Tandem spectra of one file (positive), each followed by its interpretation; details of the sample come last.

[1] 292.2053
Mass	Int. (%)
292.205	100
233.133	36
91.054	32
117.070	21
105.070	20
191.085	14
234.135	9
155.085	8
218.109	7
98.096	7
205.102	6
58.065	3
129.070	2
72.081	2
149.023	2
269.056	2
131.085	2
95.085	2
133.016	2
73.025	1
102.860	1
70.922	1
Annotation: C21H26N+; most likely C21H25N as [M+H]+. No structure assigned. Retention 3.9 min.
Peaks: 58.065 C3H8N+; 72.081 C4H10N+; 91.054 C7H7+; 95.085 C7H11+; 98.096 C6H12N+; 105.070 C8H9+; 117.070 C9H9+; 129.070 C10H9+; 131.085 C10H11+; 155.085 C12H11+; 191.085 C15H11+; 205.102 C16H13+ (C5H13N lost); 233.133 C18H17+ (C3H9N lost); 292.205 C21H26N+ (precursor)
Candidates, with the chance of each: CCN(C)CCC=C1c2ccccc2CCc2ccccc21 as [M+H]+, p=0.44; CC(C)NCCC=C1c2ccccc2CCc2ccccc21 as [M+H]+, p=0.17; C[N+](C)(C)CCC=C1c2ccccc2CCc2ccccc21 as [M]+, p=0.06; something else, p=0.33

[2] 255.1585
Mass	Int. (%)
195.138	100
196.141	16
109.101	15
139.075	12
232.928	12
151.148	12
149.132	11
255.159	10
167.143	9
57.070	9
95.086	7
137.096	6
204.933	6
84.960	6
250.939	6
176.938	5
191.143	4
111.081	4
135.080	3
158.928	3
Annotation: The ion is C14H23O4+. Retention 4.1 min.
Peaks: 57.070 C4H9+; 95.086 C7H11+; 109.101 C8H13+; 137.096 C9H13O+; 139.075 C8H11O2+; 149.132 C11H17+; 151.148 C11H19+; 167.143 C11H19O+ (C3H4O3 lost); 191.143 C13H19O+ (CH2O2 + H2O lost); 195.138 C12H19O2+ (C2H4O2 lost); 255.159 C14H23O4+ (precursor)

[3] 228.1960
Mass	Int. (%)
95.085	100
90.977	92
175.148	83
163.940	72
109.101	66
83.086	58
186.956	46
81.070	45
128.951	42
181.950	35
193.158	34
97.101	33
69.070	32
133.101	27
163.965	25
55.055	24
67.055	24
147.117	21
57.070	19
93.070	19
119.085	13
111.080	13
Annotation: The ion is C13H26NO2+. Retention 4.2 min.
Peaks: 55.055 C4H7+; 57.070 C4H9+; 67.055 C5H7+; 69.070 C5H9+; 81.070 C6H9+; 83.086 C6H11+; 93.070 C7H9+; 95.085 C7H11+; 97.101 C7H13+; 109.101 C8H13+; 111.080 C7H11O+; 119.085 C9H11+; 133.101 C10H13+ (C3H13NO2 lost); 147.117 C11H15+ (C2H11NO2 lost); 175.148 C13H19+ (2 H2O + NH3 lost); 193.158 C13H21O+ (H2O + NH3 lost)

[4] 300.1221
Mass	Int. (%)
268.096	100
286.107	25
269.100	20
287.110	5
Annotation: C17H18NO4+; most likely C17H17NO4 as [M+H]+. No structure assigned. Retention 4.3 min.
Peaks: 268.096 C16H14NO3+ (CH4O lost); 286.107 C16H16NO4+ (CH2 lost)
Candidates for C17H17NO4 [M+H]+, with the chance of each: COC(=O)c1cc2cc3c4c(c2oc1=O)CCCN4CCC3 (in silico), p=0.20; something else, p=0.80

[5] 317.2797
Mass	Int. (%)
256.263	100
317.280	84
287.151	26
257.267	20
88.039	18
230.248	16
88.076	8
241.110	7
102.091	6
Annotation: The ion is C17H37N2O3+. Retention 4.3 min.
Peaks: 88.039 C3H6NO2+; 88.076 C4H10NO+; 102.091 C5H12NO+; 230.248 C14H32NO+ (C3H5NO2 lost); 256.263 C16H34NO+ (CH3NO2 lost); 317.280 C17H37N2O3+ (precursor)
Candidates for C17H36N2O3 [M+H]+, with the chance of each: CCCCCCCCCCCCN(CCO)CCOC(N)=O (in silico), p=0.11; something else, p=0.89

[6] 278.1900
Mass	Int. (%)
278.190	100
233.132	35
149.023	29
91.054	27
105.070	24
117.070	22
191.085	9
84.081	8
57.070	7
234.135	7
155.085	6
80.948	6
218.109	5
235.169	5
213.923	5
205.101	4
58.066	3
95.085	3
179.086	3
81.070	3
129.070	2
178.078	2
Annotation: The ion is C20H24N+. Retention 4.4 min.
Peaks: 57.070 C4H9+; 58.066 C3H8N+; 81.070 C6H9+; 84.081 C5H10N+; 91.054 C7H7+; 95.085 C7H11+; 105.070 C8H9+; 117.070 C9H9+; 129.070 C10H9+; 155.085 C12H11+; 179.086 C14H11+ (C6H13N lost); 191.085 C15H11+ (C5H13N lost); 205.101 C16H13+ (C4H11N lost); 233.132 C18H17+ (C2H7N lost); 278.190 C20H24N+ (precursor)

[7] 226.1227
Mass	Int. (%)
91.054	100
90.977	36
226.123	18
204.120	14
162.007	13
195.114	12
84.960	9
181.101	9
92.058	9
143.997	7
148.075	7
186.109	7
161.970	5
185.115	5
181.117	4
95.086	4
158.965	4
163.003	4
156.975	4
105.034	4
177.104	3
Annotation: The ion is C15H16NO+. Retention 4.4 min.
Peaks: 91.054 C7H7+; 95.086 C7H11+; 148.075 C9H10NO+ (C6H6 lost); 181.101 C14H13+ (CH3NO lost); 226.123 C15H16NO+ (precursor)

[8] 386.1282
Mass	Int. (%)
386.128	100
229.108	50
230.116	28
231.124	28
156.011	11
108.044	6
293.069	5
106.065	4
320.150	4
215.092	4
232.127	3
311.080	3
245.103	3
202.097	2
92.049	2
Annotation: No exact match. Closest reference: Sulfapyrazole, Cc1cc(NS(=O)(=O)c2ccc(N)cc2)n(-c2ccccc2)n1 ([M+H]+ 329.1067), shifted by +57.0215 (+C2H3NO). Formula C18H19N5O3S, [M+H]+. The scaffold is a hypothesis. Retention 4.5 min.
Peaks: 92.049 C6H6N+; 106.065 C7H8N+; 108.044 C6H6NO+; 156.011 C6H6NO2S+; 202.097 C11H12N3O+; 215.092 C11H11N4O+; 229.108 C12H13N4O+; 231.124 C12H15N4O+; 293.069 C12H13N4O3S+ (C6H7N lost); 386.128 C18H20N5O3S+ (precursor)

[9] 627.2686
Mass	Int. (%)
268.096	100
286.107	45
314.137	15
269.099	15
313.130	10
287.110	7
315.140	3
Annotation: The ion is C36H39N2O8+. Retention 4.7 min.
Peaks: 268.096 C16H14NO3+; 286.107 C16H16NO4+; 313.130 C15H21O7+; 314.137 C18H20NO4+
Candidates for C18H19NO4 [2M+H]+, with the chance of each: Coumarin 314, CCOC(=O)c1cc2cc3c4c(c2oc1=O)CCCN4CCC3, p=0.30; something else, p=0.70

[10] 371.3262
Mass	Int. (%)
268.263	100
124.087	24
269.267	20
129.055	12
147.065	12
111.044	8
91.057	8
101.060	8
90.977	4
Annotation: The ion is C21H43N2O3+. Retention 4.8 min.
Peaks: 101.060 C5H9O2+; 111.044 C6H7O2+; 129.055 C6H9O3+; 268.263 C17H34NO+

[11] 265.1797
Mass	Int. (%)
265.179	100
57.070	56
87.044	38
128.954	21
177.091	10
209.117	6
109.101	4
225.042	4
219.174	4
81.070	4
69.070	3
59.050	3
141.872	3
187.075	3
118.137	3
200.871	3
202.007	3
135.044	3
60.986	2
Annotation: C16H25O3+; most likely C16H24O3 as [M+H]+. No structure assigned. Retention 4.9 min.
Peaks: 57.070 C4H9+; 59.050 C3H7O+; 69.070 C5H9+; 81.070 C6H9+; 87.044 C4H7O2+; 109.101 C8H13+; 135.044 C8H7O2+; 177.091 C11H13O2+ (C5H12O lost); 209.117 C12H17O3+ (C4H8 lost); 219.174 C15H23O+ (CH2O2 lost); 265.179 C16H25O3+ (precursor)

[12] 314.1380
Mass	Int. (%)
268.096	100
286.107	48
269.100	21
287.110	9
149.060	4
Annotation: Coumarin 314, CCOC(=O)c1cc2cc3c4c(c2oc1=O)CCCN4CCC3; C18H19NO4, [M+H]+. No standard was run. Retention 4.9 min.
Peaks: 149.060 C9H9O2+; 268.096 C16H14NO3+ (C2H6O lost); 286.107 C16H16NO4+ (C2H4 lost)
Candidates for C18H19NO4 [M+H]+, with the chance of each: Coumarin 314, CCOC(=O)c1cc2cc3c4c(c2oc1=O)CCCN4CCC3, p=0.95; something else, p=0.05

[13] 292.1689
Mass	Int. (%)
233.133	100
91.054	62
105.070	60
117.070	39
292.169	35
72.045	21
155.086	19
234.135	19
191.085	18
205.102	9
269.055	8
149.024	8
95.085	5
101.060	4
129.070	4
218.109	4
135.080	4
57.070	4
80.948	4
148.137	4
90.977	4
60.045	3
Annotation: C20H22NO+; most likely C20H21NO as [M+H]+. No structure assigned. Likely class: Dibenzocycloheptenes. Retention 4.9 min.
Peaks: 72.045 C3H6NO+; 91.054 C7H7+; 95.085 C7H11+; 105.070 C8H9+; 117.070 C9H9+; 129.070 C10H9+; 135.080 C9H11O+; 155.086 C12H11+; 191.085 C15H11+; 205.102 C16H13+ (C4H9NO lost); 233.133 C18H17+ (C2H5NO lost); 292.169 C20H22NO+ (precursor)
Candidates for C20H21NO [M+H]+, with the chance of each: CN(C=O)CCC=C1c2ccccc2CCc2ccccc21, p=0.30; CC(=O)NCCC=C1c2ccccc2CCc2ccccc21 (in silico), p=0.07; something else, p=0.63

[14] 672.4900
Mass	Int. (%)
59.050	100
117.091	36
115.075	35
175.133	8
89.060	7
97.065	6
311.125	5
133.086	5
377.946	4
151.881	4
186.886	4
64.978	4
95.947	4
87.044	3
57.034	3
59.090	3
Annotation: C33H70NO12+; most likely C33H66O12 as [M+NH4]+. No structure assigned. Retention 5.0 min.
Peaks: 59.050 C3H7O+; 89.060 C4H9O2+; 97.065 C6H9O+; 115.075 C6H11O2+; 117.091 C6H13O2+; 133.086 C6H13O3+; 175.133 C9H19O3+
Candidates for C33H66O12 [M+NH4]+, with the chance of each: CC(O)COC(C)COC(C)COC(C)COC(C)COC(C)COC(C)COC(C)COC(C)COC(C)COCC1CO1 (in silico), p=0.08; CC(CO)OCC(C)OCC(C)OCC(C)OCC(C)OCC(C)OCC(C)OCC(C)OCC(C)OCC(C)OCC1CO1 (in silico), p=0.03; something else, p=0.89

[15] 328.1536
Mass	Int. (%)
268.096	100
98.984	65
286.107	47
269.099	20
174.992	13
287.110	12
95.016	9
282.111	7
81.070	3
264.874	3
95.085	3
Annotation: C19H22NO4+; most likely C19H21NO4 as [M+H]+. No structure assigned. Retention 5.0 min.
Peaks: 268.096 C16H14NO3+ (C3H8O lost); 282.111 C17H16NO3+ (C2H6O lost); 286.107 C16H16NO4+ (C3H6 lost)
Candidates for C19H21NO4 [M+H]+, with the chance of each: CC(C)OC(=O)c1cc2cc3c4c(c2oc1=O)CCCN4CCC3, p=0.46; CCCOC(=O)c1cc2cc3c4c(c2oc1=O)CCCN4CCC3 (in silico), p=0.03; something else, p=0.51

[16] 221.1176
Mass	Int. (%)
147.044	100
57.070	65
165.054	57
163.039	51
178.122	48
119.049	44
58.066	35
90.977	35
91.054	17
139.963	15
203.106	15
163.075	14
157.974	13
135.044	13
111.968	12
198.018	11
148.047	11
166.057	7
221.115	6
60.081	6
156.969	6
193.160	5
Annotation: C13H17O3+; most likely C13H16O3 as [M+H]+. No structure assigned. Retention 5.1 min.
Peaks: 57.070 C4H9+; 91.054 C7H7+; 119.049 C8H7O+; 135.044 C8H7O2+ (C5H10O lost); 147.044 C9H7O2+ (C4H10O lost); 163.039 C9H7O3+ (C4H10 lost); 163.075 C10H11O2+ (C3H6O lost); 165.054 C9H9O3+ (C4H8 lost); 203.106 C13H15O2+ (H2O lost); 221.115 C13H17O3+ (precursor)
Candidates for C13H16O3 [M+H]+, with the chance of each: butyl (E)-3-(4-hydroxyphenyl)prop-2-enoate, CCCCOC(=O)C=Cc1ccc(O)cc1, p=0.11; butan-2-yl (E)-3-(4-hydroxyphenyl)prop-2-enoate, CCC(C)OC(=O)C=Cc1ccc(O)cc1, p=0.05; 3-(4-butoxyphenyl)prop-2-enoic acid, CCCCOc1ccc(C=CC(=O)O)cc1, p=0.04; something else, p=0.80

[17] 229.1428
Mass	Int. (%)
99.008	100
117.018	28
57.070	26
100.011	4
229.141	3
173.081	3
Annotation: C12H21O4+; most likely C12H20O4 as [M+H]+. No structure assigned. Retention 5.1 min.
Peaks: 57.070 C4H9+; 99.008 C4H3O3+; 117.018 C4H5O4+; 229.141 C12H21O4+ (precursor)
Candidates for C12H20O4 [M+H]+, with the chance of each: bis(2-methylpropyl) (E)-but-2-enedioate, CC(C)COC(=O)C=CC(=O)OCC(C)C, p=0.30; Dibutyl maleate, CCCCOC(=O)C=CC(=O)OCCCC, p=0.29; bis(2-methylpropyl) 2-methylidenepropanedioate, C=C(C(=O)OCC(C)C)C(=O)OCC(C)C, p=0.05; something else, p=0.36

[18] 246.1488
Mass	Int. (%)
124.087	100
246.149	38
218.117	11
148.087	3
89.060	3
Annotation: Best formula C15H19NO2 as [M+H]+; not identified further. Retention 5.2 min.
Peaks: 218.117 C13H16NO2+ (C2H4 lost); 246.149 C15H20NO2+ (precursor)

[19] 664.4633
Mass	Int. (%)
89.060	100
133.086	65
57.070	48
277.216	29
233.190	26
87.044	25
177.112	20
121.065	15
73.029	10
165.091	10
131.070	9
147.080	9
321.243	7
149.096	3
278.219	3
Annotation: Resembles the [M+NH4]+ spectrum of Nonoxynol-9 (CCCCCCCCCc1ccc(OCCOCCOCCOCCOCCOCCOCCOCCOCCO)cc1, m/z 634.4525); the precursor differs by +CH2O. Likely C34H62O11, observed as [M+NH4]+. The link is tentative. Retention 5.2 min.
Peaks: 57.070 C4H9+; 87.044 C4H7O2+; 89.060 C4H9O2+; 121.065 C8H9O+; 131.070 C6H11O3+; 133.086 C6H13O3+; 147.080 C10H11O+; 149.096 C10H13O+; 165.091 C10H13O2+; 177.112 C8H17O4+; 277.216 C18H29O2+; 321.243 C20H33O3+

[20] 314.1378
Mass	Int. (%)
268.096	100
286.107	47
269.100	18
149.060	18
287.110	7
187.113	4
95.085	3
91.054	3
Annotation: Coumarin 314, CCOC(=O)c1cc2cc3c4c(c2oc1=O)CCCN4CCC3; C18H19NO4, [M+H]+. No standard was run. Likely class: Coumarins and derivatives. Retention 5.2 min.
Peaks: 149.060 C9H9O2+; 268.096 C16H14NO3+ (C2H6O lost); 286.107 C16H16NO4+ (C2H4 lost)
Candidates for C18H19NO4 [M+H]+, with the chance of each: Coumarin 314, CCOC(=O)c1cc2cc3c4c(c2oc1=O)CCCN4CCC3, p=0.95; something else, p=0.05

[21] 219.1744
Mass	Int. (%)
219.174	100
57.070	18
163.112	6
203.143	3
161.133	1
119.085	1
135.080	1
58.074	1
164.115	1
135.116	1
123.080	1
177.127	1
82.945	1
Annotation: C15H23O+; most likely C15H22O as [M+H]+. No structure assigned. Retention 5.3 min.
Peaks: 57.070 C4H9+; 119.085 C9H11+; 135.080 C9H11O+ (C6H12 lost); 161.133 C12H17+ (C3H6O lost); 163.112 C11H15O+ (C4H8 lost); 203.143 C14H19O+ (CH4 lost); 219.174 C15H23O+ (precursor)
Candidates, with the chance of each: 3,5-Di-tert-butylbenzaldehyde, CC(C)(C)c1cc(C=O)cc(C(C)(C)C)c1 as [M+H]+, p=0.37; 3,5-Di-tert-butyl-4-hydroxybenzyl alcohol, CC(C)(C)c1cc(CO)cc(C(C)(C)C)c1O as [M+H-H2O]+, p=0.05; something else, p=0.58

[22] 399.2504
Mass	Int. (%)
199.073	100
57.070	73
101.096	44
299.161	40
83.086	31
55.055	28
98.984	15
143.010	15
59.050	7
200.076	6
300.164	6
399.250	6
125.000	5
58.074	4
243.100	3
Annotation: The ion is C18H40O7P+. Retention 5.3 min.
Peaks: 55.055 C4H7+; 57.070 C4H9+; 59.050 C3H7O+; 83.086 C6H11+; 98.984 H4O4P+; 101.096 C6H13O+; 125.000 C2H6O4P+; 143.010 C2H8O5P+; 199.073 C6H16O5P+; 299.161 C12H28O6P+; 399.250 C18H40O7P+ (precursor)

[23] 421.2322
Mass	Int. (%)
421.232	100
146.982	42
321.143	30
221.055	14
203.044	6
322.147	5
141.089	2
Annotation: The ion is C18H39NaO7P+. Retention 5.3 min.
Peaks: 141.089 C6H14NaO2+; 146.982 C2H5NaO4P+; 203.044 C6H13NaO4P+; 221.055 C6H15NaO5P+; 321.143 C12H27NaO6P+; 421.232 C18H39NaO7P+ (precursor)

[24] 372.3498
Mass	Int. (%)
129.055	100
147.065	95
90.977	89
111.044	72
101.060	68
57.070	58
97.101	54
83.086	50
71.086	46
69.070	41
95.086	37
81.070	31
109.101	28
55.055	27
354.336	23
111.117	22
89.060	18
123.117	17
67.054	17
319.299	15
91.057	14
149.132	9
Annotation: The ion is C22H46NO3+. Retention 5.3 min.
Peaks: 55.055 C4H7+; 57.070 C4H9+; 67.054 C5H7+; 69.070 C5H9+; 71.086 C5H11+; 81.070 C6H9+; 83.086 C6H11+; 95.086 C7H11+; 97.101 C7H13+; 101.060 C5H9O2+; 109.101 C8H13+; 111.044 C6H7O2+; 111.117 C8H15+; 123.117 C9H15+; 129.055 C6H9O3+; 149.132 C11H17+; 319.299 C22H39O+ (2 H2O + NH3 lost); 354.336 C22H44NO2+ (H2O lost)

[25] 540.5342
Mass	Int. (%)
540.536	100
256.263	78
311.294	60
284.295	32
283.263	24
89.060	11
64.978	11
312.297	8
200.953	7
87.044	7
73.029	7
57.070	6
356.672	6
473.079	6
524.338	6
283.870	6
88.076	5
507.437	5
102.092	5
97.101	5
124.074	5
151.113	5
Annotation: The ion is C34H70NO3+. Retention 5.3 min.
Peaks: 57.070 C4H9+; 73.029 C3H5O2+; 87.044 C4H7O2+; 88.076 C4H10NO+; 97.101 C7H13+; 102.092 C5H12NO+; 124.074 C7H10NO+; 256.263 C16H34NO+; 283.263 C18H35O2+; 284.295 C18H38NO+; 311.294 C20H39O2+; 540.536 C34H70NO3+ (precursor)

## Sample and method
Acquired on: Q Exactive
Material: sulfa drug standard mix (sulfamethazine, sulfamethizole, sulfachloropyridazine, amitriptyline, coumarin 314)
Run type: standard
Title: ONR RatStudy
Keywords: Sleep Deprivation
